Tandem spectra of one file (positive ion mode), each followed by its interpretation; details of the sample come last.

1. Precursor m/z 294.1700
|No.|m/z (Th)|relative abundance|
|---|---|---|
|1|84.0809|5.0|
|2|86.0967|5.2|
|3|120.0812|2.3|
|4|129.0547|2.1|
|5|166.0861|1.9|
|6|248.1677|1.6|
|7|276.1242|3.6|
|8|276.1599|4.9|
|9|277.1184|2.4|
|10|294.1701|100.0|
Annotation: Ion formula C16H24NO4+; adduct and structure open. Confidence 0.92. Retention 169 s.

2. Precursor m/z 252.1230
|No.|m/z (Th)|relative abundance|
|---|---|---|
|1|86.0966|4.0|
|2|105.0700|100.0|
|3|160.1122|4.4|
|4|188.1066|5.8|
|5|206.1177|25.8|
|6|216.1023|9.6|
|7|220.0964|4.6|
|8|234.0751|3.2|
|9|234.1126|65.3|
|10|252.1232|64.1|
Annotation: Likely formula C13H17NO4 ([M+H]+, ion C13H18NO4+). Confidence 0.98. Retention 169 s.
Ranked candidates for C13H17NO4 [M+H]+: 0.10 2-(2-phenylethylamino)pentanedioic acid, O=C(O)CCC(NCCc1ccccc1)C(=O)O (in silico) | 0.90 other

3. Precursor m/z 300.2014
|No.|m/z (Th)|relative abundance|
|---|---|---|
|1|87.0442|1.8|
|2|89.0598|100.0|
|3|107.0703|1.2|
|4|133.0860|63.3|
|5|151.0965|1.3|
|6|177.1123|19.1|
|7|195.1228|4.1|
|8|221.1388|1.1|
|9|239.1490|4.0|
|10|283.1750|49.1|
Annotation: Best structure, with high confidence: Hexaethylene glycol, OCCOCCOCCOCCOCCOCCO (C12H26O7, [M+NH4]+). Confidence 0.95. Retention 169 s.
Ranked candidates for C12H26O7 [M+NH4]+: 0.95 Hexaethylene glycol, OCCOCCOCCOCCOCCOCCO | 0.05 other

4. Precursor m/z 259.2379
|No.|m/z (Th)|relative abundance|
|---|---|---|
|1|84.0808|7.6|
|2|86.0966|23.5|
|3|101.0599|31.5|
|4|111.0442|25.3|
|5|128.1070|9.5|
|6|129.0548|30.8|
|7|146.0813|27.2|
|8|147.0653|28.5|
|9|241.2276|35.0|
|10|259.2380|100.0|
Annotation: Likely formula C14H30N2O2 ([M+H]+, ion C14H31N2O2+). Confidence 0.93. Retention 172 s.

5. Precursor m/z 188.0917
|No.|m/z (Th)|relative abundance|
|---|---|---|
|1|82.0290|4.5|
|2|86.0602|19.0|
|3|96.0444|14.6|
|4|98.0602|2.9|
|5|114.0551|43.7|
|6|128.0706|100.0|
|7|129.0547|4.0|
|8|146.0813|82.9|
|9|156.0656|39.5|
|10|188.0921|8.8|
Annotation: Likely formula C8H13NO4 ([M+H]+, ion C8H14NO4+). Confidence 0.89. Retention 172 s.
Ranked candidates for C8H13NO4 [M+H]+: 0.09 methyl (2S,4R)-1-acetyl-4-hydroxypyrrolidine-2-carboxylate, COC(=O)C1CC(O)CN1C(C)=O | 0.06 methyl (Z)-2-acetamido-4-methoxybut-2-enoate, COCC=C(NC(C)=O)C(=O)OC | 0.85 other

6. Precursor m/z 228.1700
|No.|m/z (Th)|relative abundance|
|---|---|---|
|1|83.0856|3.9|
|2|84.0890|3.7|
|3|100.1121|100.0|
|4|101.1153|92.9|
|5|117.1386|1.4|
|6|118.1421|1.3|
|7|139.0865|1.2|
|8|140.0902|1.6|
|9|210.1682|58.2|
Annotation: Unassigned. Retention 173 s.

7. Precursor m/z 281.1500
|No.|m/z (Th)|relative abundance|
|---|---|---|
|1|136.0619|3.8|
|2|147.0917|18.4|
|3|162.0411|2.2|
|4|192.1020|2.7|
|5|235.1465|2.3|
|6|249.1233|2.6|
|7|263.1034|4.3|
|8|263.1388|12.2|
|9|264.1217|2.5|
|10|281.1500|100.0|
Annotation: Ion formula C14H21N2O4+; adduct and structure open. Confidence 0.91. Retention 173 s.

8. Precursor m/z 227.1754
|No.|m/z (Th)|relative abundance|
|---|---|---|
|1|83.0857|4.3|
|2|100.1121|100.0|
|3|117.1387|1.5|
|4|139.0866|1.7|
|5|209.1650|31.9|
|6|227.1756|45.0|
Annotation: Ion formula C12H23N2O2+; adduct and structure open. Confidence 1.00. Retention 175 s.

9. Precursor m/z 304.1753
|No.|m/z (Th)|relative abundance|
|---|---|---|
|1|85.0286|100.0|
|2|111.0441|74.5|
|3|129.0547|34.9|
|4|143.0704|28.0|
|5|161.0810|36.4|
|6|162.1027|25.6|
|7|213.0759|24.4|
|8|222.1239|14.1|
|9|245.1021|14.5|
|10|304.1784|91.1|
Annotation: acylcarnitine; CAR 7:1;O2; C14H25NO6; [M+H]+. Retention 176 s.

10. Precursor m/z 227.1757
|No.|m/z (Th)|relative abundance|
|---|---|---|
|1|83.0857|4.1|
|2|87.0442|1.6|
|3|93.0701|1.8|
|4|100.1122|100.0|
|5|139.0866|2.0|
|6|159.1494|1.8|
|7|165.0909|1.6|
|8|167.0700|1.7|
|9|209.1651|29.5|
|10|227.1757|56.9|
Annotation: Ion formula C12H23N2O2+; adduct and structure open. Confidence 1.00. Retention 181 s.

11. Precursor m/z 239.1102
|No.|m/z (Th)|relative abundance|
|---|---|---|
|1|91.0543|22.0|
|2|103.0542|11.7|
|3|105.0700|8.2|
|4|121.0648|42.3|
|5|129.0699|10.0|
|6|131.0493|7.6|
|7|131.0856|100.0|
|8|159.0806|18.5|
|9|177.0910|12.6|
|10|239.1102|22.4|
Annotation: Ion formula C13H19O2S+; adduct and structure open. Confidence 0.90. Retention 181 s.

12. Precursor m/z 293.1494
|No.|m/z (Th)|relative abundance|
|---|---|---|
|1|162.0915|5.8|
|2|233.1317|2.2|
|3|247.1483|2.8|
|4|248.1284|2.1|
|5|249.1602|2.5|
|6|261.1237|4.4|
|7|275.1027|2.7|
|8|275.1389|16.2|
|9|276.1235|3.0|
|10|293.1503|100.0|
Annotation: Ion formula C15H21N2O4+; adduct and structure open. Confidence 0.98. Retention 181 s.

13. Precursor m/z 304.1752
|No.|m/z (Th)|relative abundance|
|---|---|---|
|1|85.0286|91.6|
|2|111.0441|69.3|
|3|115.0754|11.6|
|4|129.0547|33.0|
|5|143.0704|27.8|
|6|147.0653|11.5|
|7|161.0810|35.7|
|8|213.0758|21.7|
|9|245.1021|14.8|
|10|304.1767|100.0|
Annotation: acylcarnitine; CAR 7:1;O2; C14H25NO6; [M+H]+. Retention 182 s.

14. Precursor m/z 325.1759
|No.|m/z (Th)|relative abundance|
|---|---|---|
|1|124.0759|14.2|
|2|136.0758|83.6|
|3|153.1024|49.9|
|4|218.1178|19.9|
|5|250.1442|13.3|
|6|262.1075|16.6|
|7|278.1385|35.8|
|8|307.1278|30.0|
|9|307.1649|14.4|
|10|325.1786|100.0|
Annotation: Unknown. Retention 182 s.

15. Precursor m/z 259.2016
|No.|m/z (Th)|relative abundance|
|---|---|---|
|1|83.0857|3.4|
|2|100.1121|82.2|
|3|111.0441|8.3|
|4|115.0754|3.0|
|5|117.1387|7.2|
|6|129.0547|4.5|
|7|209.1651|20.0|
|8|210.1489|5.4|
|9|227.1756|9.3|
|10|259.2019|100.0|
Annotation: Likely formula C13H26N2O3 ([M+H]+, ion C13H27N2O3+). Confidence 0.98. Retention 185 s.
Ranked candidates for C13H26N2O3 [M+H]+: 0.45 methyl 6-(6-aminohexylamino)-6-oxohexanoate, COC(=O)CCCCC(=O)NCCCCCCN | 0.18 7-(6-aminohexylamino)-7-oxoheptanoic acid, NCCCCCCNC(=O)CCCCCC(=O)O | 0.37 other

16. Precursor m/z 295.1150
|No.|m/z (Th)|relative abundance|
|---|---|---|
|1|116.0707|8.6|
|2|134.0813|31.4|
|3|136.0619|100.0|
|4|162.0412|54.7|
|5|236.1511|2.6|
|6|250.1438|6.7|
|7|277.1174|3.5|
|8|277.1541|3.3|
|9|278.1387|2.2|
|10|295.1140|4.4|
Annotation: Likely formula C11H14N6O4 ([M+H]+, ion C11H15N6O4+). Confidence 0.98. Retention 187 s.
Ranked candidates for C11H14N6O4 [M+H]+: 0.21 COC(=O)C(NC(=O)Nc1ncnc2nc[nH]c12)C(C)O (in silico) | 0.79 other

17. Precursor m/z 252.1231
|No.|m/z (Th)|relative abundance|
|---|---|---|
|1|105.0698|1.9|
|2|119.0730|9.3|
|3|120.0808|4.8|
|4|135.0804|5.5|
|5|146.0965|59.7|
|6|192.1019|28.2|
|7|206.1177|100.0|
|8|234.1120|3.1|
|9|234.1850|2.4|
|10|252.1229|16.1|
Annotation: Likely formula C13H17NO4 ([M+H]+, ion C13H18NO4+). Confidence 1.00. Retention 187 s.
Ranked candidates for C13H17NO4 [M+H]+: 0.10 COC(=O)C(C)NC(Cc1ccccc1)C(=O)O (in silico) | 0.08 1-methyl hydrogen 3-phenyl-2(s),2'(s)-iminodipropionate, COC(=O)C(Cc1ccccc1)NC(C)C(=O)O | 0.04 CC(CC(=O)O)NC(Cc1ccccc1)C(=O)O (in silico) | 0.78 other

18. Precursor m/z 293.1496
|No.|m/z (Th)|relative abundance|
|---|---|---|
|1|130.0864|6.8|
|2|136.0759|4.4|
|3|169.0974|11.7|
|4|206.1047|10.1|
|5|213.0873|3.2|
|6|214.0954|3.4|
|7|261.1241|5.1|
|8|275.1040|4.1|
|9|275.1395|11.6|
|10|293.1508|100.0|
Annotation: Ion formula C15H21N2O4+; adduct and structure open. Confidence 1.00. Retention 190 s.

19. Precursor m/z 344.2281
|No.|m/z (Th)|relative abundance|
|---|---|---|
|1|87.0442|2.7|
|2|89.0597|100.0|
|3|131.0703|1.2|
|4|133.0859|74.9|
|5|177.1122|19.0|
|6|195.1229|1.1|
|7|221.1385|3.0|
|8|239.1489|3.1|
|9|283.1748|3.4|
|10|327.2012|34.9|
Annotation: Best structure, with high confidence: heptaethylene glycol, OCCOCCOCCOCCOCCOCCOCCO (C14H30O8, [M+NH4]+). Confidence 0.96. Retention 194 s.
Ranked candidates for C14H30O8 [M+NH4]+: 0.96 heptaethylene glycol, OCCOCCOCCOCCOCCOCCOCCO | 0.04 other

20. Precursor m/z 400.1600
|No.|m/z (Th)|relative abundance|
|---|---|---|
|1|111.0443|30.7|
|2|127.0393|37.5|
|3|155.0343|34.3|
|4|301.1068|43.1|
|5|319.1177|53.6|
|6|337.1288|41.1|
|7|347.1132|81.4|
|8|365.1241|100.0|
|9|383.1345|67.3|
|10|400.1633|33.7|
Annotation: Ion formula C18H26NO9+; adduct and structure open. Confidence 1.00. Retention 198 s.

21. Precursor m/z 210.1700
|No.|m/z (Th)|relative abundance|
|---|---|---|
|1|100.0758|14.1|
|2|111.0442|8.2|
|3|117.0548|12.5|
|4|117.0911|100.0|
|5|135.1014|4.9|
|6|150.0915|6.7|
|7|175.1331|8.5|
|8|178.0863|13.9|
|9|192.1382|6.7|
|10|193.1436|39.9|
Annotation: Likely formula C9H20O4 ([M+NH4]+, ion C9H24NO4+). Class: Organooxygen compounds. Confidence 0.95. Retention 203 s.
Ranked candidates for C9H20O4 [M+NH4]+: 0.12 1-[2-(2-hydroxypropoxy)propoxy]propan-2-ol, CC(O)COCC(C)OCC(C)O | 0.08 3-[3-(3-hydroxypropoxy)propoxy]propan-1-ol, OCCCOCCCOCCCO | 0.80 other

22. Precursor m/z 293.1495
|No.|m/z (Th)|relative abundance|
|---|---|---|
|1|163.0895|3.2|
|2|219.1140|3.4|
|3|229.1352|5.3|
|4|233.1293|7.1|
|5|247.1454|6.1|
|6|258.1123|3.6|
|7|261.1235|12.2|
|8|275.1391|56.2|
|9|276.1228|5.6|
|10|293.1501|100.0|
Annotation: Ion formula C15H21N2O4+; adduct and structure open. Confidence 1.00. Retention 205 s.

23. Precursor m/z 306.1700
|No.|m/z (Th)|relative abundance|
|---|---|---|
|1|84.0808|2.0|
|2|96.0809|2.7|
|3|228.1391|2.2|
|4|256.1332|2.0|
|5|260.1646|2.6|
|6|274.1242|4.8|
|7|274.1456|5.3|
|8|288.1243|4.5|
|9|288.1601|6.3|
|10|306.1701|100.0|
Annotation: Ion formula C17H24NO4+; adduct and structure open. Confidence 0.95. Retention 206 s.

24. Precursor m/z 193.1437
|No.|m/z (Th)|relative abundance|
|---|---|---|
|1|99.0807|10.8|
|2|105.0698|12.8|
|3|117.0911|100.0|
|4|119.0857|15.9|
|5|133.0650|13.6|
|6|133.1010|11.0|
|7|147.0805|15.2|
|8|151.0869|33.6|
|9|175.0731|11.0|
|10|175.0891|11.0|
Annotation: Likely formula C9H20O4 ([M+H]+, ion C9H21O4+). Confidence 0.91. Retention 208 s.

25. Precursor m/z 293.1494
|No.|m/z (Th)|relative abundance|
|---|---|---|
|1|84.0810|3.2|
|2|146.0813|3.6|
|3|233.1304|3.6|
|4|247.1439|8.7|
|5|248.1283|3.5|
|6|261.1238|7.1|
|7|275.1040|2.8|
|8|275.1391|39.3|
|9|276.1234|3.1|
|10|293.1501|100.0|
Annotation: Ion formula C15H21N2O4+; adduct and structure open. Confidence 0.99. Retention 211 s.

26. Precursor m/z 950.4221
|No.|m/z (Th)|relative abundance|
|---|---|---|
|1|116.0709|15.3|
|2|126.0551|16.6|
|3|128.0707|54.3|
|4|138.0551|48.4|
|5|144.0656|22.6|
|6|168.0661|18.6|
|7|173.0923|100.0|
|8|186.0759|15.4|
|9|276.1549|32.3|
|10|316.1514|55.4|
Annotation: Likely formula C39H63N7O20 ([M+H]+, ion C39H64N7O20+). Confidence 0.99. Retention 211 s.

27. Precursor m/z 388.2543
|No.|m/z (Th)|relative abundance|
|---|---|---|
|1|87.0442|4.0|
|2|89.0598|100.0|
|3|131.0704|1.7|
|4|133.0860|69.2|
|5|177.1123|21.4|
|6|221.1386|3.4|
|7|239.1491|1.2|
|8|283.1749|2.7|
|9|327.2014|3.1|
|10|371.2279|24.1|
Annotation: Best structure, with high confidence: Octaethylene glycol, OCCOCCOCCOCCOCCOCCOCCOCCO (C16H34O9, [M+NH4]+). Confidence 0.91. Retention 213 s.
Ranked candidates for C16H34O9 [M+NH4]+: 0.91 Octaethylene glycol, OCCOCCOCCOCCOCCOCCOCCOCCO | 0.09 other

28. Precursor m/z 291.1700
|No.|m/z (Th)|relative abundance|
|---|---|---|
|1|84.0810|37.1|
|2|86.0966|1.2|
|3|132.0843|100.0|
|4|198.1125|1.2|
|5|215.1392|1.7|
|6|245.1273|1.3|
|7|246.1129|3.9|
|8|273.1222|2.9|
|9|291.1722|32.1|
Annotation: No annotation. Retention 215 s.

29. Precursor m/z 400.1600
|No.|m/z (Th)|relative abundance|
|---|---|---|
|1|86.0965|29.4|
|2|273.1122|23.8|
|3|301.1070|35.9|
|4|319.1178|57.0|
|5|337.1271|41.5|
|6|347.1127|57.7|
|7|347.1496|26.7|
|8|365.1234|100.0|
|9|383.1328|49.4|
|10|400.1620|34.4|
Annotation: Ion formula C18H26NO9+; adduct and structure open. Confidence 1.00. Retention 216 s.

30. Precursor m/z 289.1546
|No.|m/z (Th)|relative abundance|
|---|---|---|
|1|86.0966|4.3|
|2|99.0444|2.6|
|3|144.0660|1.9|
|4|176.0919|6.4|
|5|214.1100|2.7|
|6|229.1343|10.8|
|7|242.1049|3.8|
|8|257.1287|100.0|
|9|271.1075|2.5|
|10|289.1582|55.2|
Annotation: Unassigned. Retention 218 s.

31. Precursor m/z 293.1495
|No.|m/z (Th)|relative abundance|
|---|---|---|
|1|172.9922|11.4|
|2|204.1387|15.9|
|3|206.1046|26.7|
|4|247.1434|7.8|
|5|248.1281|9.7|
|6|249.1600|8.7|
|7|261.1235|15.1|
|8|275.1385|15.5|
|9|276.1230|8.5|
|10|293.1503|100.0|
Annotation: Ion formula C15H21N2O4+; adduct and structure open. Confidence 0.99. Retention 227 s.

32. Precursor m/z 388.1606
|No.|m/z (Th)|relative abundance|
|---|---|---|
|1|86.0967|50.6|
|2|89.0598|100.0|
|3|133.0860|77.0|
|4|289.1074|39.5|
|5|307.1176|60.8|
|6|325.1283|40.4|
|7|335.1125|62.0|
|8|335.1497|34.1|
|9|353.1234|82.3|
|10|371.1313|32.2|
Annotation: Ion formula C17H26NO9+; adduct and structure open. Confidence 1.00. Retention 235 s.

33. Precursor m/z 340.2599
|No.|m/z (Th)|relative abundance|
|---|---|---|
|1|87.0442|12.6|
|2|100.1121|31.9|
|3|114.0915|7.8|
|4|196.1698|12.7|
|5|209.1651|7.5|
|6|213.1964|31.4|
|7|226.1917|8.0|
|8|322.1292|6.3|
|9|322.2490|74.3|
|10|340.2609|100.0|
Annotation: Likely formula C18H33N3O3 ([M+H]+, ion C18H34N3O3+). Class: Lactams. Confidence 0.91. Retention 238 s.
Ranked candidates for C18H33N3O3 [M+H]+: 0.17 O=C1CCCCCNC(=O)CCCCC(=O)NCCCCCCN1 (in silico) | 0.12 O=C1CCCCCNC(=O)CCCCCNC(=O)CCCCCN1 | 0.71 other

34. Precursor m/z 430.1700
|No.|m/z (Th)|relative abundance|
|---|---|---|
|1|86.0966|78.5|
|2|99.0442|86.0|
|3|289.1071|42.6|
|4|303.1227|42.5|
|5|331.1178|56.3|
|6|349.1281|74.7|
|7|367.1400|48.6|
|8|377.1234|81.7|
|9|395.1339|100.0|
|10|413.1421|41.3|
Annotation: Ion formula C19H28NO10+; adduct and structure open. Confidence 1.00. Retention 239 s.

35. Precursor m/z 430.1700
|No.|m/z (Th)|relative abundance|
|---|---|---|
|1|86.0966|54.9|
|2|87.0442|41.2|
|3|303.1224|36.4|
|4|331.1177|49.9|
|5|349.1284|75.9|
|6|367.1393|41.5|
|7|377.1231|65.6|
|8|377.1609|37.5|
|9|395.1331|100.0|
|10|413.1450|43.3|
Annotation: Ion formula C19H28NO10+; adduct and structure open. Confidence 1.00. Retention 246 s.

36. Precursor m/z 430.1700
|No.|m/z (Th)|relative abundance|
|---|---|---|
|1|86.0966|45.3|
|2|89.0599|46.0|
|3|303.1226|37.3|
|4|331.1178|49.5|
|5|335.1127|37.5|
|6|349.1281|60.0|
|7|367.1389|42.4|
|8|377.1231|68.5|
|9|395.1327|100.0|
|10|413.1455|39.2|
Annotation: Ion formula C19H28NO10+; adduct and structure open. Confidence 0.91. Retention 252 s.

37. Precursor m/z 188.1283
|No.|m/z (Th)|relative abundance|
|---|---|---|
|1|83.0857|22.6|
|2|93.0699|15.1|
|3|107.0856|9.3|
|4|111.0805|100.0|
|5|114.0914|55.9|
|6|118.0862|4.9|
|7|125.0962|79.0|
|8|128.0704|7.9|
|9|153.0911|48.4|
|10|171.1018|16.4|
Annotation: Ion formula C9H18NO3+; adduct and structure open. Confidence 1.00. Retention 253 s.

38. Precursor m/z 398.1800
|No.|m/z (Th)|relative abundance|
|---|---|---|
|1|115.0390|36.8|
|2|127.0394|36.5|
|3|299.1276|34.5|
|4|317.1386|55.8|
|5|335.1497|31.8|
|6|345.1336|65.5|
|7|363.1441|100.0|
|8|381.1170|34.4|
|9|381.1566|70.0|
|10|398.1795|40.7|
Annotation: Ion formula C19H28NO8+; adduct and structure open. Confidence 1.00. Retention 260 s.

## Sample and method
Source given for the study: environmental samples
Mass spectrometer: Q Exactive
Study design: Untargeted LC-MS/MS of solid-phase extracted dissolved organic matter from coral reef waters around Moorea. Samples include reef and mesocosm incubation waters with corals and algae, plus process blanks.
Setting: coral reef, Moorea
Extract: solid-phase extraction (PPL)
Material: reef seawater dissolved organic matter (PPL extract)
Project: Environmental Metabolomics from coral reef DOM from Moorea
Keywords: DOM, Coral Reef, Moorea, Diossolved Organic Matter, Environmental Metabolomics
